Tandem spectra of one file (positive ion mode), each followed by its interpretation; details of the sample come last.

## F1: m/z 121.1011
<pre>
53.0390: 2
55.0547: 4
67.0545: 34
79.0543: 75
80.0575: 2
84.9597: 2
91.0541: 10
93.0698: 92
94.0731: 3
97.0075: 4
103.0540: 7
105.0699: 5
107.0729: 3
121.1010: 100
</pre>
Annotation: Composition C9H13+; not identified further. Observed at 161 s.
Annotated peaks: 55.0547 C4H7+ | 67.0545 C5H7+ | 79.0543 C6H7+ | 91.0541 C7H7+ | 93.0698 C7H9+ | 105.0699 C8H9+ | 121.1010 C9H13+ precursor

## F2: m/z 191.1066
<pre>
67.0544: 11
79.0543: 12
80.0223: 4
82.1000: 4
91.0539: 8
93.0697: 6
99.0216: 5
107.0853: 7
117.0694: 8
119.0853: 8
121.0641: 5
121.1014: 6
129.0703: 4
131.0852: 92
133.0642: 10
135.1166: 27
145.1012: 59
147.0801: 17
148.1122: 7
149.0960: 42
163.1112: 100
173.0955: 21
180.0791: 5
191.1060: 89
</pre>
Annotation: Composition C12H15O2+; not identified further. Observed at 161 s.
Annotated peaks: 67.0544 C5H7+ | 79.0543 C6H7+ | 91.0539 C7H7+ | 93.0697 C7H9+ | 107.0853 C8H11+ | 117.0694 C9H9+ | 119.0853 C9H11+ | 121.0641 C8H9O+ | 121.1014 C9H13+ | 129.0703 C10H9+ | 131.0852 C10H11+ | 133.0642 C9H9O+ | 135.1166 C10H15+ | 145.1012 C11H13+ | 147.0801 C10H11O+ | 149.0960 C10H13O+ | 163.1112 C11H15O+ | 173.0955 C12H13O+ | 191.1060 C12H15O2+ precursor

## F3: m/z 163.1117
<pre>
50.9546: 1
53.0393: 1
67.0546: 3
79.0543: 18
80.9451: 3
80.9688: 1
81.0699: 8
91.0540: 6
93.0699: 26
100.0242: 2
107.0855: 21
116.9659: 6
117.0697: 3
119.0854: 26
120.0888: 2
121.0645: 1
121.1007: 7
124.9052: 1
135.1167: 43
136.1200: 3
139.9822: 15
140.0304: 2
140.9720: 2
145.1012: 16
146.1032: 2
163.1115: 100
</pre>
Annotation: Composition C11H15O+; not identified further. Observed at 161 s.
Annotated peaks: 67.0546 C5H7+ | 79.0543 C6H7+ | 81.0699 C6H9+ | 91.0540 C7H7+ | 93.0699 C7H9+ | 107.0855 C8H11+ | 117.0697 C9H9+ | 119.0854 C9H11+ | 121.1007 C9H13+ | 135.1167 C10H15+ | 145.1012 C11H13+ | 163.1115 C11H15O+ precursor

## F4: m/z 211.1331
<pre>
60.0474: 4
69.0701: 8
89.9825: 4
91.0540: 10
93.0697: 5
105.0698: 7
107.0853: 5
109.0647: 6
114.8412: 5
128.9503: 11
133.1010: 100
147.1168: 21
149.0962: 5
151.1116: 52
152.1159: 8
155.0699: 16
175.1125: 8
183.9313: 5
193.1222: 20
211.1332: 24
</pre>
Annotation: [M+H]+, C12H18O3, CCC=CCC1C(=O)CCC1CC(=O)O, Jasmonic acid [level 2]. (Lipids and lipid-like molecules > Fatty Acyls). Observed at 163 s.
Annotated peaks: 69.0701 C5H9+ | 91.0540 C7H7+ | 93.0697 C7H9+ | 105.0698 C8H9+ | 107.0853 C8H11+ | 109.0647 C7H9O+ | 133.1010 C10H13+ | 147.1168 C11H15+ | 149.0962 C10H13O+ | 151.1116 C10H15O+ | 155.0699 C8H11O3+ | 175.1125 C12H15O+ | 193.1222 C12H17O2+ | 211.1332 C12H19O3+ precursor

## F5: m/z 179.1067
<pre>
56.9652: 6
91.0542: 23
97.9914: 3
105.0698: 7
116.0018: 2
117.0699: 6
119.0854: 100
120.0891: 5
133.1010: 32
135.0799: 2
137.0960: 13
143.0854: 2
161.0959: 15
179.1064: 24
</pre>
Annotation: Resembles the [M+H-H2O]+ spectrum of 3-hydroxy-4,6-nonadienoic acid (CCC=CC=CC(O)CC(=O)O, m/z 153.0910); the precursor differs by +C2H2. That gives C11H15O2+. Likely change: C2H2 more (two carbons and a double bond). The scaffold is a hypothesis. Observed at 164 s.
Annotated peaks: 91.0542 C7H7+ | 105.0698 C8H9+ | 117.0699 C9H9+ | 119.0854 C9H11+ | 133.1010 C10H13+ | 135.0799 C9H11O+ | 137.0960 C9H13O+ | 143.0854 C11H11+ | 161.0959 C11H13O+ | 179.1064 C11H15O2+ precursor

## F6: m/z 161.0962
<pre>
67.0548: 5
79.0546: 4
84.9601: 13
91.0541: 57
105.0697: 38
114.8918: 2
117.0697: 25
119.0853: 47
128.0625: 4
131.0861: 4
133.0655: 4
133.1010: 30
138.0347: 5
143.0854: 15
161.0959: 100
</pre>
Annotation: Composition C11H13O+; not identified further. Observed at 165 s.
Annotated peaks: 67.0548 C5H7+ | 79.0546 C6H7+ | 91.0541 C7H7+ | 105.0697 C8H9+ | 117.0697 C9H9+ | 119.0853 C9H11+ | 131.0861 C10H11+ | 133.0655 C9H9O+ | 133.1010 C10H13+ | 143.0854 C11H11+ | 161.0959 C11H13O+ precursor

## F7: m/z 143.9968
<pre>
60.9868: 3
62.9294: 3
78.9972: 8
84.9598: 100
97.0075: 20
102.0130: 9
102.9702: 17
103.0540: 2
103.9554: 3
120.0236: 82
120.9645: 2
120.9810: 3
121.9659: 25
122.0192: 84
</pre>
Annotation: Not annotated. Observed at 169 s.

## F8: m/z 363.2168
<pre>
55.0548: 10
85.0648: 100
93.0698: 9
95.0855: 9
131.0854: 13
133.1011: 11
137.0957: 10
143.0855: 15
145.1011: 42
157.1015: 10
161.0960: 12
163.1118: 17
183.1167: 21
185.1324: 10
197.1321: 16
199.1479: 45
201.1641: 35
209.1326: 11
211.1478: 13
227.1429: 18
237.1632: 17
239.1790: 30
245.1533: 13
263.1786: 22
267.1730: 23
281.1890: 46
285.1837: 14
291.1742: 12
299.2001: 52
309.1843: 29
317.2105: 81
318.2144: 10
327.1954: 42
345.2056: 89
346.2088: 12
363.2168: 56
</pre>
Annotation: Likely formula C21H30O5 ([M+H]+, ion C21H31O5+). Class: Steroids and steroid derivatives. Observed at 172 s.
Chance of each structure for C21H30O5 [M+H]+: 5beta-Dihydroaldosterone, CC12CCC(=O)CC1CCC1C2C(O)CC2(C=O)C(C(=O)CO)CCC12: 10% | CC(=O)C1CCC2C3CCC4CC(=O)CCC4(C)C3C(O)CC12C(=O)O: 5% | other: 85%
Annotated peaks: 55.0548 C4H7+ | 85.0648 C5H9O+ | 93.0698 C7H9+ | 95.0855 C7H11+ | 131.0854 C10H11+ | 133.1011 C10H13+ | 137.0957 C9H13O+ | 143.0855 C11H11+ | 145.1011 C11H13+ | 157.1015 C12H13+ | 161.0960 C11H13O+ | 163.1118 C11H15O+ | 183.1167 C14H15+ | 185.1324 C14H17+ | 197.1321 C15H17+ | 199.1479 C15H19+ | 201.1641 C15H21+ | 211.1478 C16H19+ | 227.1429 C16H19O+ | 237.1632 C18H21+ | 239.1790 C18H23+ | 245.1533 C16H21O2+ | 263.1786 C20H23+ | 267.1730 C19H23O+ | 281.1890 C20H25O+ | 285.1837 C19H25O2+ | 291.1742 C21H23O+ | 299.2001 C20H27O2+ | 309.1843 C21H25O2+ | 317.2105 C20H29O3+ | 327.1954 C21H27O3+ | 345.2056 C21H29O4+ | 363.2168 C21H31O5+ precursor

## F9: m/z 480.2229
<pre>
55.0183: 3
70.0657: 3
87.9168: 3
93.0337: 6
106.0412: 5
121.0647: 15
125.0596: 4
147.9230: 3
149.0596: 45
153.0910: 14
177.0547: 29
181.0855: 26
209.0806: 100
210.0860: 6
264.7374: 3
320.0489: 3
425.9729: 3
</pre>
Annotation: Likely formula C24H30O9 ([M+NH4]+, ion C24H34NO9+). Observed at 173 s.
Annotated peaks: 93.0337 C6H5O+ | 121.0647 C8H9O+ | 149.0596 C9H9O2+ | 153.0910 C9H13O2+ | 177.0547 C10H9O3+ | 181.0855 C10H13O3+ | 209.0806 C11H13O4+

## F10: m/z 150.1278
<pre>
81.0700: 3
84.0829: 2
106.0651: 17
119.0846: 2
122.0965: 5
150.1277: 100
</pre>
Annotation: Composition C10H16N+; not identified further. Observed at 175 s.
Annotated peaks: 81.0700 C6H9+ | 106.0651 C7H8N+ | 119.0846 C9H11+ | 122.0965 C8H12N+ | 150.1277 C10H16N+ precursor

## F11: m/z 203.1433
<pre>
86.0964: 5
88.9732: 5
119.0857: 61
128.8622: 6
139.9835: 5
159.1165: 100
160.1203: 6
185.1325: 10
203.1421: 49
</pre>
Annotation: Composition C14H19O+; not identified further. Observed at 177 s.
Annotated peaks: 119.0857 C9H11+ | 159.1165 C12H15+ | 185.1325 C14H17+ | 203.1421 C14H19O+ precursor

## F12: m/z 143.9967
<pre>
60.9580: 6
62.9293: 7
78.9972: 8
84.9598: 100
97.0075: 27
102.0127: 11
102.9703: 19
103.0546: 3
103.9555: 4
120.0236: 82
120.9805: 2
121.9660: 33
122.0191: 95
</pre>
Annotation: No annotation. Observed at 179 s.

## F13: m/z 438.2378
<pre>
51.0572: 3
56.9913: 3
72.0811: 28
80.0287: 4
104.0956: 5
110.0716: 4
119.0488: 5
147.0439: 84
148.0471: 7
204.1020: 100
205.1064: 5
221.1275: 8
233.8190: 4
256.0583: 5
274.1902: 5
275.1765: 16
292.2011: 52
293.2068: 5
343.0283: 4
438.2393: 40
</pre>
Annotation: Tentative: Dicoumaroyl Spermidine (C25H31N3O4, [M+H]+), O=C(C=Cc1ccc(O)cc1)NCCCCNCCCNC(=O)C=Cc1ccc(O)cc1, or a close isomer. Compound class: Benzenoids > Benzene and substituted derivatives. Observed at 181 s.
Annotated peaks: 72.0811 C4H10N+ | 119.0488 C8H7O+ | 147.0439 C9H7O2+ | 204.1020 C12H14NO2+ | 221.1275 C12H17N2O2+ | 274.1902 C16H24N3O+ | 292.2011 C16H26N3O2+ | 438.2393 C25H32N3O4+ precursor

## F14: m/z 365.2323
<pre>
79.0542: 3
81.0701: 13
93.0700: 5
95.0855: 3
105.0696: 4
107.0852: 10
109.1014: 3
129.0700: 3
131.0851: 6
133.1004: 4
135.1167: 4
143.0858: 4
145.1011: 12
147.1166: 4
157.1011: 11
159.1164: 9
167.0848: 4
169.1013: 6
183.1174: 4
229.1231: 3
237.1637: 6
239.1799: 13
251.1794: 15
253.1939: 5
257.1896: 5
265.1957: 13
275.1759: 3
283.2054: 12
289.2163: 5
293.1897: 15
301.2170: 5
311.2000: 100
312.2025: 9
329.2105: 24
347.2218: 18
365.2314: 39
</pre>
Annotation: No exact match. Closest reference: a known compound, CC(CCC(=O)O)C1CCC2C3C(=O)C(O)C4CC(O)CCC4(C)C3CCC12C ([M+H]+ 407.2792), shifted by -42.0470 (-C3H6). Ion C21H33O5+, neutral C21H32O5. The link is tentative. Observed at 183 s.
Annotated peaks: 79.0542 C6H7+ | 81.0701 C6H9+ | 93.0700 C7H9+ | 95.0855 C7H11+ | 105.0696 C8H9+ | 107.0852 C8H11+ | 109.1014 C8H13+ | 129.0700 C10H9+ | 131.0851 C10H11+ | 133.1004 C10H13+ | 135.1167 C10H15+ | 143.0858 C11H11+ | 145.1011 C11H13+ | 147.1166 C11H15+ | 157.1011 C12H13+ | 159.1164 C12H15+ | 169.1013 C13H13+ | 183.1174 C14H15+ | 239.1799 C18H23+ | 251.1794 C19H23+ | 265.1957 C20H25+ | 283.2054 C20H27O+ | 293.1897 C21H25O+ | 301.2170 C20H29O2+ | 311.2000 C21H27O2+ | 329.2105 C21H29O3+ | 347.2218 C21H31O4+ | 365.2314 C21H33O5+ precursor

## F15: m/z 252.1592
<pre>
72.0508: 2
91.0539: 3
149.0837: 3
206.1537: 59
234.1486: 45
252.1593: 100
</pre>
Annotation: Likely formula C14H21NO3 ([M+H]+, ion C14H22NO3+). Observed at 183 s.
Chance of each structure for C14H21NO3 [M+H]+: CC(C)CC(NCCc1ccc(O)cc1)C(=O)O: 10% | 8-(5-hydroxy-6-methyl-2-pyridinyl)octanoic acid, Cc1nc(CCCCCCCC(=O)O)ccc1O: 6% | 2-[(2-hydroxy-2-phenylethyl)amino]-4-methylpentanoic acid, CC(C)CC(NCC(O)c1ccccc1)C(=O)O: 5% | other: 79%
Annotated peaks: 91.0539 C7H7+ | 206.1537 C13H20NO+ | 234.1486 C14H20NO2+ | 252.1593 C14H22NO3+ precursor

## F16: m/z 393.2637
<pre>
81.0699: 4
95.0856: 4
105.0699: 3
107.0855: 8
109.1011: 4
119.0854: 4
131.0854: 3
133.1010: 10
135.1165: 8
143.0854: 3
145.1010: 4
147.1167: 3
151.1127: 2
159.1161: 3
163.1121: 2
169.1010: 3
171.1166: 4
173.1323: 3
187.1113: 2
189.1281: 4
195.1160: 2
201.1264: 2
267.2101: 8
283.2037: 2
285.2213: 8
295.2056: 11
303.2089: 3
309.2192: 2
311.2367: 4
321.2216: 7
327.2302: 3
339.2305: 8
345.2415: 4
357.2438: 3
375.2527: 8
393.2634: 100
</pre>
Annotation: Tentative composition C23H37O5+. Observed at 186 s.
Annotated peaks: 81.0699 C6H9+ | 95.0856 C7H11+ | 105.0699 C8H9+ | 107.0855 C8H11+ | 109.1011 C8H13+ | 119.0854 C9H11+ | 131.0854 C10H11+ | 133.1010 C10H13+ | 135.1165 C10H15+ | 143.0854 C11H11+ | 145.1010 C11H13+ | 147.1167 C11H15+ | 159.1161 C12H15+ | 163.1121 C11H15O+ | 169.1010 C13H13+ | 171.1166 C13H15+ | 173.1323 C13H17+ | 187.1113 C13H15O+ | 189.1281 C13H17O+ | 195.1160 C15H15+ | 201.1264 C14H17O+ | 267.2101 C20H27+ | 285.2213 C20H29O+ | 295.2056 C21H27O+ | 311.2367 C22H31O+ | 321.2216 C23H29O+ | 327.2302 C22H31O2+ | 339.2305 C23H31O2+ | 345.2415 C22H33O3+ | 375.2527 C23H35O4+ | 393.2634 C23H37O5+ precursor

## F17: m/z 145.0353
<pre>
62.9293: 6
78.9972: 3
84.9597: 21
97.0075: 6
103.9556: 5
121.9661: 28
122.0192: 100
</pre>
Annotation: Unassigned. Observed at 188 s.

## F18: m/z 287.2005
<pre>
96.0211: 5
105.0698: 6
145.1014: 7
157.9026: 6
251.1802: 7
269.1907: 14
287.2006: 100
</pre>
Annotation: Likely formula C19H26O2 ([M+H]+, ion C19H27O2+). Class: Steroids and steroid derivatives. Observed at 190 s.
Chance of each structure: androst-5-ene-3,17-dione, CC12CCC3C(CC=C4CC(=O)CCC43C)C1CCC2=O as [M+H]+: 46% | CC12CCC3C(CC=C4CCC=C(O)C43C)C1CCC2=O as [M+H]+: 7% | 7a hydroxy dhea, CC12CCC3C(C(O)C=C4CC(O)CCC43C)C1CCC2=O as [M+H-H2O]+: 5% | other: 42%
Annotated peaks: 96.0211 C5H4O2+• | 105.0698 C8H9+ | 145.1014 C11H13+ | 251.1802 C19H23+ | 269.1907 C19H25O+ | 287.2006 C19H27O2+ precursor

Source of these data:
Organism or sample type: Rattus
Instrument: Q Exactive
Preparation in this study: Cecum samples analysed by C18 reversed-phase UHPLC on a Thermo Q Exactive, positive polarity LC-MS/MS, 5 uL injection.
Material: cecum
Method: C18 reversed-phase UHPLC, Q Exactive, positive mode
Study: SEED - Rat Cecum
Accession: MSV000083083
